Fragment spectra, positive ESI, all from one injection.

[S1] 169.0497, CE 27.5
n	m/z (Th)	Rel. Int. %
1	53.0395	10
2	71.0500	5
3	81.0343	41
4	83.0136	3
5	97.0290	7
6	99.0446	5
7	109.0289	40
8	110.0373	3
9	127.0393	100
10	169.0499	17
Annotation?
Composition C8H9O4+; not identified further.
Peak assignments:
  m/z 53.0395 C4H5+
  m/z 71.0500 C4H7O+
  m/z 81.0343 C5H5O+
  m/z 97.0290 C5H5O2+
  m/z 99.0446 C5H7O2+
  m/z 109.0289 C6H5O2+
  m/z 127.0393 C6H7O3+
  m/z 169.0499 precursor

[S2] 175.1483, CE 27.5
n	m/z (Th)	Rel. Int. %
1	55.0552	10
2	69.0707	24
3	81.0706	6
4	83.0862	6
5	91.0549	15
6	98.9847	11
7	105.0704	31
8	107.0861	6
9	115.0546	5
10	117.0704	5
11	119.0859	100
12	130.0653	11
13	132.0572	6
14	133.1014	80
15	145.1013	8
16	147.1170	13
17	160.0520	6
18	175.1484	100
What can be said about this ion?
Composition C13H19+; not identified further.
Peak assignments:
  m/z 55.0552 C4H7+
  m/z 69.0707 C5H9+
  m/z 81.0706 C6H9+
  m/z 83.0862 C6H11+
  m/z 91.0549 C7H7+
  m/z 105.0704 C8H9+
  m/z 107.0861 C8H11+
  m/z 117.0704 C9H9+
  m/z 119.0859 C9H11+
  m/z 133.1014 C10H13+
  m/z 145.1013 C11H13+
  m/z 147.1170 C11H15+
  m/z 175.1484 precursor
Possible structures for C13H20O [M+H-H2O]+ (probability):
  2,5,5-trimethyl-1,3,6,7-tetrahydronaphthalen-2-ol, CC1(O)CC=C2C(=CCCC2(C)C)C1: 0.12
  CC1=CC2=CC(O)CC(C)(C)C2CC1 (in silico): 0.03
  other: 0.85

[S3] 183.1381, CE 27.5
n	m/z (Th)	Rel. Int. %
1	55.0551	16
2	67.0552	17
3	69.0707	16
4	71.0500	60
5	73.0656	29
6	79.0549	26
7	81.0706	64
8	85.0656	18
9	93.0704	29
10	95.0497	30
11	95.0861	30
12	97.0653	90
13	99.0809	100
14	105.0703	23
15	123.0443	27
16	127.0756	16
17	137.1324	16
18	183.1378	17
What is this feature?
Composition C11H19O2+; not identified further.
Peak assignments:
  m/z 55.0551 C4H7+
  m/z 67.0552 C5H7+
  m/z 69.0707 C5H9+
  m/z 71.0500 C4H7O+
  m/z 73.0656 C4H9O+
  m/z 79.0549 C6H7+
  m/z 81.0706 C6H9+
  m/z 85.0656 C5H9O+
  m/z 93.0704 C7H9+
  m/z 95.0497 C6H7O+
  m/z 95.0861 C7H11+
  m/z 97.0653 C6H9O+
  m/z 99.0809 C6H11O+
  m/z 105.0703 C8H9+
  m/z 127.0756 C7H11O2+
  m/z 137.1324 C10H17+
  m/z 183.1378 precursor

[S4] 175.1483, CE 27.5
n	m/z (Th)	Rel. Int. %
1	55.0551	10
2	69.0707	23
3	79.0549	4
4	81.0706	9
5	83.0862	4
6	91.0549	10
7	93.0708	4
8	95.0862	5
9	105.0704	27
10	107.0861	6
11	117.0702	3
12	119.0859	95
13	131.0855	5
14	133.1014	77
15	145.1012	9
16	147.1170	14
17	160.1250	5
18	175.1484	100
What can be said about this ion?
Composition C13H19+; not identified further.
Peak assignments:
  m/z 55.0551 C4H7+
  m/z 69.0707 C5H9+
  m/z 79.0549 C6H7+
  m/z 81.0706 C6H9+
  m/z 83.0862 C6H11+
  m/z 91.0549 C7H7+
  m/z 93.0708 C7H9+
  m/z 95.0862 C7H11+
  m/z 105.0704 C8H9+
  m/z 107.0861 C8H11+
  m/z 119.0859 C9H11+
  m/z 131.0855 C10H11+
  m/z 133.1014 C10H13+
  m/z 145.1012 C11H13+
  m/z 147.1170 C11H15+
  m/z 175.1484 precursor
Possible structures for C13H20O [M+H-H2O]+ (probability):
  2,5,5-trimethyl-1,3,6,7-tetrahydronaphthalen-2-ol, CC1(O)CC=C2C(=CCCC2(C)C)C1: 0.12
  CC1=CC2=CC(O)CC(C)(C)C2CC1 (in silico): 0.03
  other: 0.85

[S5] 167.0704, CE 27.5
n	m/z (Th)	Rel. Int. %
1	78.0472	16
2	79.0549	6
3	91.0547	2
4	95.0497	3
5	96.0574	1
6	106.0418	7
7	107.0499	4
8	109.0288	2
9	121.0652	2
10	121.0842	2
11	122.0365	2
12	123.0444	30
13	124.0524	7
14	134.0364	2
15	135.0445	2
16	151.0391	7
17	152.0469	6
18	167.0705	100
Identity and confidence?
Composition C9H11O3+; not identified further.
Peak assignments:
  m/z 78.0472 C6H6+•
  m/z 79.0549 C6H7+
  m/z 91.0547 C7H7+
  m/z 95.0497 C6H7O+
  m/z 106.0418 C7H6O+•
  m/z 107.0499 C7H7O+
  m/z 109.0288 C6H5O2+
  m/z 121.0652 C8H9O+
  m/z 123.0444 C7H7O2+
  m/z 124.0524 C7H8O2+•
  m/z 135.0445 C8H7O2+
  m/z 151.0391 C8H7O3+
  m/z 152.0469 C8H8O3+•
  m/z 167.0705 precursor
Possible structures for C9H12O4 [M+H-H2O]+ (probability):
  COc1cc(CO)cc(OC)c1O: 0.29
  other: 0.71

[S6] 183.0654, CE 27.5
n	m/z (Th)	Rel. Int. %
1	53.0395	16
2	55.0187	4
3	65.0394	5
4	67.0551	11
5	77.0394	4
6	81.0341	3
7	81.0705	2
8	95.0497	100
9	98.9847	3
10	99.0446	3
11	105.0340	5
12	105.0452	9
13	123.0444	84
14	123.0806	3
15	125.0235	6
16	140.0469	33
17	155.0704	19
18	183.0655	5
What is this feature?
[M+H]+ of Syringaldehyde (C9H10O4); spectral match. COc1cc(C=O)cc(OC)c1O.
Peak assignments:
  m/z 53.0395 C4H5+
  m/z 55.0187 C3H3O+
  m/z 65.0394 C5H5+
  m/z 67.0551 C5H7+
  m/z 77.0394 C6H5+ phenyl
  m/z 81.0341 C5H5O+
  m/z 95.0497 C6H7O+
  m/z 123.0444 C7H7O2+
  m/z 125.0235 C6H5O3+
  m/z 140.0469 C7H8O3+•
  m/z 155.0704 C8H11O3+
  m/z 183.0655 precursor

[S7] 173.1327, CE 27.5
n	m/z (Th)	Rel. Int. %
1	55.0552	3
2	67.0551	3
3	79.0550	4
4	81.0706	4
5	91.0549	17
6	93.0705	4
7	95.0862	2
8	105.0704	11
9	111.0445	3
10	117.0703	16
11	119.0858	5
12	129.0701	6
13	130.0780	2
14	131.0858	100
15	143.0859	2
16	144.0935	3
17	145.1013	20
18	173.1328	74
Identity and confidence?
Composition C13H17+; not identified further.
Peak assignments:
  m/z 79.0550 C6H7+
  m/z 81.0706 C6H9+
  m/z 91.0549 C7H7+
  m/z 105.0704 C8H9+
  m/z 117.0703 C9H9+
  m/z 119.0858 C9H11+
  m/z 129.0701 C10H9+
  m/z 131.0858 C10H11+
  m/z 145.1013 C11H13+
  m/z 173.1328 precursor

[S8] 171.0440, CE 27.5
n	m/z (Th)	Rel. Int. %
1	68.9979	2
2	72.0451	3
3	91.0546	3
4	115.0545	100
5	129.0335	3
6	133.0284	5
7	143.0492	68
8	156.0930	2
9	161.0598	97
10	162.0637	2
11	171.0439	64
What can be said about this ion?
Composition C11H7O2+; not identified further.
Peak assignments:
  m/z 115.0545 C9H7+
  m/z 133.0284 C8H5O2+
  m/z 143.0492 C10H7O+
  m/z 171.0439 precursor
Possible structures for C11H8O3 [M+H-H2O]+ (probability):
  Not named, CC1=C(O)C(=O)c2ccccc2C1=O: 0.06
  Plumbagin, CC1=CC(=O)c2c(O)cccc2C1=O: 0.04
  other: 0.90

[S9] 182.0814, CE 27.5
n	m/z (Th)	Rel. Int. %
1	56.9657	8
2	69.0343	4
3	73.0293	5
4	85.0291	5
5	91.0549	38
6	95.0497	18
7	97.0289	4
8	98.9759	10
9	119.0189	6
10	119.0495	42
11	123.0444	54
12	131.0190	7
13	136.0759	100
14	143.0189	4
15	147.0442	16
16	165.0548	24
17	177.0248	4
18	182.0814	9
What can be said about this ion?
Tentative: Tyrosine (C9H11NO3, [M+H]+), NC(Cc1ccc(O)cc1)C(=O)O, or a close isomer. Belongs to Organic acids and derivatives > Carboxylic acids and derivatives.
Peak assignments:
  m/z 91.0549 C7H7+
  m/z 95.0497 C6H7O+
  m/z 119.0495 C8H7O+
  m/z 123.0444 C7H7O2+
  m/z 136.0759 C8H10NO+
  m/z 147.0442 C9H7O2+
  m/z 165.0548 C9H9O3+
  m/z 182.0814 precursor

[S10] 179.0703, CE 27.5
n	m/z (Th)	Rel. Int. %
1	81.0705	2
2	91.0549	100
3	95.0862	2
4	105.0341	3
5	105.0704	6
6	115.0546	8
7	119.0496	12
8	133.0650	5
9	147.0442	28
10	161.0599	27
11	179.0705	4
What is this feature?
Ion C10H11O3+, likely [M+H]+ of C10H10O3; structure open.
Peak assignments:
  m/z 91.0549 C7H7+
  m/z 105.0704 C8H9+
  m/z 115.0546 C9H7+
  m/z 119.0496 C8H7O+
  m/z 133.0650 C9H9O+
  m/z 147.0442 C9H7O2+
  m/z 161.0599 C10H9O2+
  m/z 179.0705 precursor

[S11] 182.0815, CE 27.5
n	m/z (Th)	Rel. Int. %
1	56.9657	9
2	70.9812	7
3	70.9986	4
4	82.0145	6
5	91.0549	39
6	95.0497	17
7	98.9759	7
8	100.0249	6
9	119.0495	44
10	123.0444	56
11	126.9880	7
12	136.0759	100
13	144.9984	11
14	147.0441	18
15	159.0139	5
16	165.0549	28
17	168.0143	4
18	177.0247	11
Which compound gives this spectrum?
Tentative: Tyrosine (C9H11NO3, [M+H]+), c1cc(CC(N)C(=O)O)ccc1O, or a close isomer. Class: Carboxylic acids and derivatives.
Peak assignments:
  m/z 91.0549 C7H7+
  m/z 95.0497 C6H7O+
  m/z 119.0495 C8H7O+
  m/z 123.0444 C7H7O2+
  m/z 136.0759 C8H10NO+
  m/z 147.0441 C9H7O2+
  m/z 165.0549 C9H9O3+

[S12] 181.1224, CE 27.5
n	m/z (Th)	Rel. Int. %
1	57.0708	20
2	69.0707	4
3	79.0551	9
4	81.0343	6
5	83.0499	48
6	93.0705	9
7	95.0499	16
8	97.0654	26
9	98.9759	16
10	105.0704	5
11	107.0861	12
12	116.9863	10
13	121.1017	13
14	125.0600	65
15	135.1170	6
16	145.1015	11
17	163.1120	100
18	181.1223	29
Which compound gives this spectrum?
Ion C11H17O2+, likely [M+H]+ of C11H16O2; structure open.
Peak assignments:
  m/z 57.0708 C4H9+
  m/z 69.0707 C5H9+
  m/z 79.0551 C6H7+
  m/z 81.0343 C5H5O+
  m/z 83.0499 C5H7O+
  m/z 93.0705 C7H9+
  m/z 95.0499 C6H7O+
  m/z 97.0654 C6H9O+
  m/z 105.0704 C8H9+
  m/z 107.0861 C8H11+
  m/z 121.1017 C9H13+
  m/z 125.0600 C7H9O2+
  m/z 135.1170 C10H15+
  m/z 145.1015 C11H13+
  m/z 163.1120 C11H15O+
  m/z 181.1223 precursor

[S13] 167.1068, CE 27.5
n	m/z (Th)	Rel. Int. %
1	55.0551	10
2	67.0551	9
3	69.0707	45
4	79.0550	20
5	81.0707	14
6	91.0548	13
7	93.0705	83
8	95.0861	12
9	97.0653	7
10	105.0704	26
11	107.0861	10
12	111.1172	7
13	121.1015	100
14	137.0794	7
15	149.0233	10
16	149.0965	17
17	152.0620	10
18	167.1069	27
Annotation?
Ion C10H15O2+, likely [M+H]+ of C10H14O2; structure open.
Peak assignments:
  m/z 55.0551 C4H7+
  m/z 67.0551 C5H7+
  m/z 69.0707 C5H9+
  m/z 79.0550 C6H7+
  m/z 81.0707 C6H9+
  m/z 91.0548 C7H7+
  m/z 93.0705 C7H9+
  m/z 95.0861 C7H11+
  m/z 97.0653 C6H9O+
  m/z 105.0704 C8H9+
  m/z 107.0861 C8H11+
  m/z 111.1172 C8H15+
  m/z 121.1015 C9H13+
  m/z 149.0965 C10H13O+
  m/z 167.1069 precursor
Possible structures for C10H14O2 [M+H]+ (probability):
  Nepetalactone, CC1=COC(=O)C2C(C)CCC12: 0.08
  3-propan-2-ylidene-5-prop-1-en-2-yloxolan-2-one, C=C(C)C1CC(=C(C)C)C(=O)O1: 0.08
  Mintlactone, CC1=C2CCC(C)CC2OC1=O: 0.04
  2,4-dimethyl-3-(2-methylprop-1-enyl)-2H-furan-5-one, CC(C)=CC1=C(C)C(=O)OC1C: 0.04
  other: 0.76

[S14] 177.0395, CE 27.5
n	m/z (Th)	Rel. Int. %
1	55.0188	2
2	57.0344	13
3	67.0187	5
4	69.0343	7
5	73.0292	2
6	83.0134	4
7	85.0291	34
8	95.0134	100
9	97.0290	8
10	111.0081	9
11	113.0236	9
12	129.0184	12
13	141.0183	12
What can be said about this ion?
Putatively Ascorbic acid (C6H8O6, [M+H]+): O=C1OC(C(O)CO)C(O)=C1O The isomer OCC(O)c1oc(O)c(O)c1O fits about as well. Compound class: Organoheterocyclic compounds > Dihydrofurans.
Peak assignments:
  m/z 57.0344 C3H5O+
  m/z 67.0187 C4H3O+
  m/z 69.0343 C4H5O+
  m/z 73.0292 C3H5O2+
  m/z 83.0134 C4H3O2+
  m/z 85.0291 C4H5O2+
  m/z 95.0134 C5H3O2+
  m/z 97.0290 C5H5O2+
  m/z 111.0081 C5H3O3+
  m/z 113.0236 C5H5O3+
  m/z 129.0184 C5H5O4+
  m/z 141.0183 C6H5O4+

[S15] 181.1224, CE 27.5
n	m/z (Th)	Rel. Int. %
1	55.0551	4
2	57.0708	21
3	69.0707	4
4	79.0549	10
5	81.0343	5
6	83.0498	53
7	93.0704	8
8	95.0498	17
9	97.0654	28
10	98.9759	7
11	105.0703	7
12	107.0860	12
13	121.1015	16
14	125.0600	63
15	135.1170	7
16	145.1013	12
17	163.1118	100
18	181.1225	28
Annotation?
Composition C11H17O2+; not identified further.
Peak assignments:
  m/z 55.0551 C4H7+
  m/z 57.0708 C4H9+
  m/z 69.0707 C5H9+
  m/z 79.0549 C6H7+
  m/z 81.0343 C5H5O+
  m/z 83.0498 C5H7O+
  m/z 93.0704 C7H9+
  m/z 95.0498 C6H7O+
  m/z 97.0654 C6H9O+
  m/z 105.0703 C8H9+
  m/z 107.0860 C8H11+
  m/z 121.1015 C9H13+
  m/z 125.0600 C7H9O2+
  m/z 135.1170 C10H15+
  m/z 145.1013 C11H13+
  m/z 163.1118 C11H15O+
  m/z 181.1225 precursor

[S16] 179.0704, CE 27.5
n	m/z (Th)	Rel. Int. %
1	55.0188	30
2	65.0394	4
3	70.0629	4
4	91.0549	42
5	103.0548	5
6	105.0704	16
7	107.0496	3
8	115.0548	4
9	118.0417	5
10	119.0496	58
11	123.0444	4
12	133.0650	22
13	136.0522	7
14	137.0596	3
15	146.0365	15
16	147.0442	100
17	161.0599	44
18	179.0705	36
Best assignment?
Coniferyl aldehyde, C10H10O3, [M+H]+, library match (level 2). SMILES COc1cc(C=CC=O)ccc1O.
Peak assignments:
  m/z 91.0549 C7H7+ benzyl/tropylium
  m/z 103.0548 C8H7+
  m/z 105.0704 C8H9+
  m/z 115.0548 C9H7+
  m/z 119.0496 C8H7O+
  m/z 123.0444 C7H7O2+
  m/z 133.0650 C9H9O+
  m/z 137.0596 C8H9O2+
  m/z 146.0365 C9H6O2+•
  m/z 147.0442 C9H7O2+ coumaroyl acylium
  m/z 161.0599 C10H9O2+
  m/z 179.0705 precursor

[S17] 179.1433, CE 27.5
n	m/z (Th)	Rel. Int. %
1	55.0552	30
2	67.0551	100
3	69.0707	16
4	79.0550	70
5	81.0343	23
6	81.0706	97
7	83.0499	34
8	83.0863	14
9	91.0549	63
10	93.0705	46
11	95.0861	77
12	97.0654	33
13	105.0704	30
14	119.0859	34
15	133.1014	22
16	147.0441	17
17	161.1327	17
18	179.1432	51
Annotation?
Composition C12H19O+; not identified further.
Peak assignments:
  m/z 55.0552 C4H7+
  m/z 67.0551 C5H7+
  m/z 69.0707 C5H9+
  m/z 79.0550 C6H7+
  m/z 81.0343 C5H5O+
  m/z 81.0706 C6H9+
  m/z 83.0499 C5H7O+
  m/z 83.0863 C6H11+
  m/z 91.0549 C7H7+
  m/z 93.0705 C7H9+
  m/z 95.0861 C7H11+
  m/z 97.0654 C6H9O+
  m/z 105.0704 C8H9+
  m/z 119.0859 C9H11+
  m/z 133.1014 C10H13+
  m/z 161.1327 C12H17+
  m/z 179.1432 precursor

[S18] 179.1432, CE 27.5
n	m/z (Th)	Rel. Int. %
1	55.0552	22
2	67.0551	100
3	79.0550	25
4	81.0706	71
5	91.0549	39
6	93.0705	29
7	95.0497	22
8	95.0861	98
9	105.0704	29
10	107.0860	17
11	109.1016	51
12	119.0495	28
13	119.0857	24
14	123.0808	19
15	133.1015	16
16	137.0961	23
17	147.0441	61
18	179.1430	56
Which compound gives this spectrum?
Composition C12H19O+; not identified further.
Peak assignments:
  m/z 55.0552 C4H7+
  m/z 67.0551 C5H7+
  m/z 79.0550 C6H7+
  m/z 81.0706 C6H9+
  m/z 91.0549 C7H7+
  m/z 93.0705 C7H9+
  m/z 95.0497 C6H7O+
  m/z 95.0861 C7H11+
  m/z 105.0704 C8H9+
  m/z 107.0860 C8H11+
  m/z 109.1016 C8H13+
  m/z 119.0857 C9H11+
  m/z 123.0808 C8H11O+
  m/z 133.1015 C10H13+
  m/z 137.0961 C9H13O+
  m/z 179.1430 precursor

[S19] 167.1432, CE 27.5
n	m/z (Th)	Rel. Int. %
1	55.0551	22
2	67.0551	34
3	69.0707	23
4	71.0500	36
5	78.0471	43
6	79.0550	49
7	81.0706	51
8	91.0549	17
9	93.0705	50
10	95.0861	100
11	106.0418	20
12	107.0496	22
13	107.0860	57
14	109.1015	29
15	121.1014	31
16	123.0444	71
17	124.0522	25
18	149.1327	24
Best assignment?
Ion C11H19O+, likely [M+H]+ of C11H18O; structure open.
Peak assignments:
  m/z 55.0551 C4H7+
  m/z 67.0551 C5H7+
  m/z 69.0707 C5H9+
  m/z 71.0500 C4H7O+
  m/z 78.0471 C6H6+•
  m/z 79.0550 C6H7+
  m/z 81.0706 C6H9+
  m/z 91.0549 C7H7+
  m/z 93.0705 C7H9+
  m/z 95.0861 C7H11+
  m/z 107.0860 C8H11+
  m/z 109.1015 C8H13+
  m/z 121.1014 C9H13+
  m/z 149.1327 C11H17+
Possible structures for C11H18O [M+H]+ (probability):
  2-(4-methylcyclohex-3-en-1-yl)but-3-en-2-ol, C=CC(C)(O)C1CC=C(C)CC1: 0.25
  Nopol, CC1(C)C2CC=C(CCO)C1C2: 0.05
  other: 0.70

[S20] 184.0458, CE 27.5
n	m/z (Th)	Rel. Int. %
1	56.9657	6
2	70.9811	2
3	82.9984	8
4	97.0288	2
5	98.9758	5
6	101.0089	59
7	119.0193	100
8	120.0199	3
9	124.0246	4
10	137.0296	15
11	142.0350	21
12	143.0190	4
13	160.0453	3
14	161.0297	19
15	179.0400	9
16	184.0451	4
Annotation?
Unknown.

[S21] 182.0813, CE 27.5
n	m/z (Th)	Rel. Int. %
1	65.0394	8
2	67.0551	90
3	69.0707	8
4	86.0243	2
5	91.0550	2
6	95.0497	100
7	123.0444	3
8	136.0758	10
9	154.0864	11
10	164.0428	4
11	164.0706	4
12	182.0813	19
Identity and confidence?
Composition C9H12NO3+; not identified further.
Peak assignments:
  m/z 65.0394 C5H5+
  m/z 67.0551 C5H7+
  m/z 69.0707 C5H9+
  m/z 95.0497 C6H7O+
  m/z 136.0758 C8H10NO+
  m/z 154.0864 C8H12NO2+
  m/z 164.0706 C9H10NO2+
  m/z 182.0813 precursor

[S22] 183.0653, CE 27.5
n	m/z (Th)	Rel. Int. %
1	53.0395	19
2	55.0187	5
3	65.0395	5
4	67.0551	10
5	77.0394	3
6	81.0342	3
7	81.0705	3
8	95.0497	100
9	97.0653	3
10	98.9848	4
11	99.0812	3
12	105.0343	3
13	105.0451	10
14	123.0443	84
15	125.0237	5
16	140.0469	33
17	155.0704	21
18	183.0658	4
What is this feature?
[M+H]+ of Syringaldehyde (C9H10O4); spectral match. COc1cc(C=O)cc(OC)c1O. Compound class: Benzenoids / Phenols.
Peak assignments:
  m/z 53.0395 C4H5+
  m/z 55.0187 C3H3O+
  m/z 65.0395 C5H5+
  m/z 67.0551 C5H7+
  m/z 77.0394 C6H5+ phenyl
  m/z 81.0342 C5H5O+
  m/z 95.0497 C6H7O+
  m/z 123.0443 C7H7O2+
  m/z 125.0237 C6H5O3+
  m/z 140.0469 C7H8O3+•
  m/z 155.0704 C8H11O3+
  m/z 183.0658 precursor

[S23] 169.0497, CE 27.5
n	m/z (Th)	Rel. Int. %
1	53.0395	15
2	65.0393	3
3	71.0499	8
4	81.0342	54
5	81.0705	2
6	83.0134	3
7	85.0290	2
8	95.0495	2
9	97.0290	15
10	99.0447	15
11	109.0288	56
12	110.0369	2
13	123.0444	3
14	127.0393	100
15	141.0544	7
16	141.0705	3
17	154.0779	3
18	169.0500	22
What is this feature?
Composition C8H9O4+; not identified further.
Peak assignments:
  m/z 53.0395 C4H5+
  m/z 71.0499 C4H7O+
  m/z 81.0342 C5H5O+
  m/z 97.0290 C5H5O2+
  m/z 99.0447 C5H7O2+
  m/z 109.0288 C6H5O2+
  m/z 127.0393 C6H7O3+
  m/z 141.0544 C7H9O3+
  m/z 169.0500 precursor

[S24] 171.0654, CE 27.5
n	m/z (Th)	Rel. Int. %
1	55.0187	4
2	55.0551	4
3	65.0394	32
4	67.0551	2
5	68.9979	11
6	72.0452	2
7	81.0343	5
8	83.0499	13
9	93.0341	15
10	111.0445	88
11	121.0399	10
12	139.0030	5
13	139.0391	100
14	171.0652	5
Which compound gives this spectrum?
Ion C8H11O4+, likely [M+H]+ of C8H10O4; structure open.
Peak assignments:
  m/z 55.0187 C3H3O+
  m/z 55.0551 C4H7+
  m/z 65.0394 C5H5+
  m/z 68.9979 C3HO2+
  m/z 81.0343 C5H5O+
  m/z 83.0499 C5H7O+
  m/z 93.0341 C6H5O+
  m/z 111.0445 C6H7O2+
  m/z 139.0391 C7H7O3+
  m/z 171.0652 precursor

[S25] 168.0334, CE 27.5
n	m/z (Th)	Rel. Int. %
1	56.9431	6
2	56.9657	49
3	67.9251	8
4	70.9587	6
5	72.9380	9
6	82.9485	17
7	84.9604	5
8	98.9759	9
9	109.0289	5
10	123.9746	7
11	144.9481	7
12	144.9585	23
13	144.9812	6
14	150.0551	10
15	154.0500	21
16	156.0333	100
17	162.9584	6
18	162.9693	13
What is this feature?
Not annotated.

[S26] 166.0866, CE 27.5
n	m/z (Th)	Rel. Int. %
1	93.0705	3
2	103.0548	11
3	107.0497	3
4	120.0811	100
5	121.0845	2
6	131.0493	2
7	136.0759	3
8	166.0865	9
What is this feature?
[M+H]+, C9H11NO2, NC(Cc1ccccc1)C(=O)O, Phenylalanine [level 2].
Peak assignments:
  m/z 93.0705 C7H9+
  m/z 103.0548 C8H7+
  m/z 107.0497 C7H7O+
  m/z 120.0811 C8H10N+
  m/z 131.0493 C9H7O+
  m/z 166.0865 precursor

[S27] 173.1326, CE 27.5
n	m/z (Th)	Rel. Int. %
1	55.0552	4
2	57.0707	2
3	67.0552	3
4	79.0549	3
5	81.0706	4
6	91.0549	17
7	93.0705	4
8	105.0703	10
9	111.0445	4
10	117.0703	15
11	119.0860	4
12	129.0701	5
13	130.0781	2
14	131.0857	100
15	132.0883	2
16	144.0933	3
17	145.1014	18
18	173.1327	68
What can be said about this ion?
Composition C13H17+; not identified further.
Peak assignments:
  m/z 91.0549 C7H7+
  m/z 105.0703 C8H9+
  m/z 117.0703 C9H9+
  m/z 129.0701 C10H9+
  m/z 131.0857 C10H11+
  m/z 145.1014 C11H13+
  m/z 173.1327 precursor

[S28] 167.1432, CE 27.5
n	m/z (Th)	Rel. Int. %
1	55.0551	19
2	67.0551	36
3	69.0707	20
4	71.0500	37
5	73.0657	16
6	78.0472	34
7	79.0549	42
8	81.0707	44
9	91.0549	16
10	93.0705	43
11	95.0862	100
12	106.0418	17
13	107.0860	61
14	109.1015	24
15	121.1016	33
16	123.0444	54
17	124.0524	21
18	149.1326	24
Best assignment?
Ion C11H19O+, likely [M+H]+ of C11H18O; structure open.
Peak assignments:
  m/z 55.0551 C4H7+
  m/z 67.0551 C5H7+
  m/z 69.0707 C5H9+
  m/z 71.0500 C4H7O+
  m/z 73.0657 C4H9O+
  m/z 78.0472 C6H6+•
  m/z 79.0549 C6H7+
  m/z 81.0707 C6H9+
  m/z 91.0549 C7H7+
  m/z 93.0705 C7H9+
  m/z 95.0862 C7H11+
  m/z 107.0860 C8H11+
  m/z 109.1015 C8H13+
  m/z 121.1016 C9H13+
  m/z 149.1326 C11H17+
Possible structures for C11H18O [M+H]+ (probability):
  2-(4-methylcyclohex-3-en-1-yl)but-3-en-2-ol, C=CC(C)(O)C1CC=C(C)CC1: 0.25
  Nopol, CC1(C)C2CC=C(CCO)C1C2: 0.05
  other: 0.70

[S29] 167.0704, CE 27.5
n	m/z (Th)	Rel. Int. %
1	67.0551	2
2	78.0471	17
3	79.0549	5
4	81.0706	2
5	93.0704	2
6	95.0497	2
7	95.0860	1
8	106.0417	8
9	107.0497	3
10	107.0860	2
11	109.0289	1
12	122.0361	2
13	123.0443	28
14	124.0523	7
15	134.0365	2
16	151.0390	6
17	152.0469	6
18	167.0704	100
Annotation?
Composition C9H11O3+; not identified further.
Peak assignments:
  m/z 67.0551 C5H7+
  m/z 78.0471 C6H6+•
  m/z 79.0549 C6H7+
  m/z 81.0706 C6H9+
  m/z 93.0704 C7H9+
  m/z 95.0497 C6H7O+
  m/z 95.0860 C7H11+
  m/z 106.0417 C7H6O+•
  m/z 107.0497 C7H7O+
  m/z 109.0289 C6H5O2+
  m/z 123.0443 C7H7O2+
  m/z 124.0523 C7H8O2+•
  m/z 151.0390 C8H7O3+
  m/z 152.0469 C8H8O3+•
  m/z 167.0704 precursor
Possible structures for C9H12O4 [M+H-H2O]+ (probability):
  COc1cc(CO)cc(OC)c1O: 0.29
  other: 0.71

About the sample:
Source given for the study: Arundina graminifolia
Mass spectrometer: Q Exactive
Project: Reference metabolome of Arundina graminifolia, several tissues, redundant spectra removed
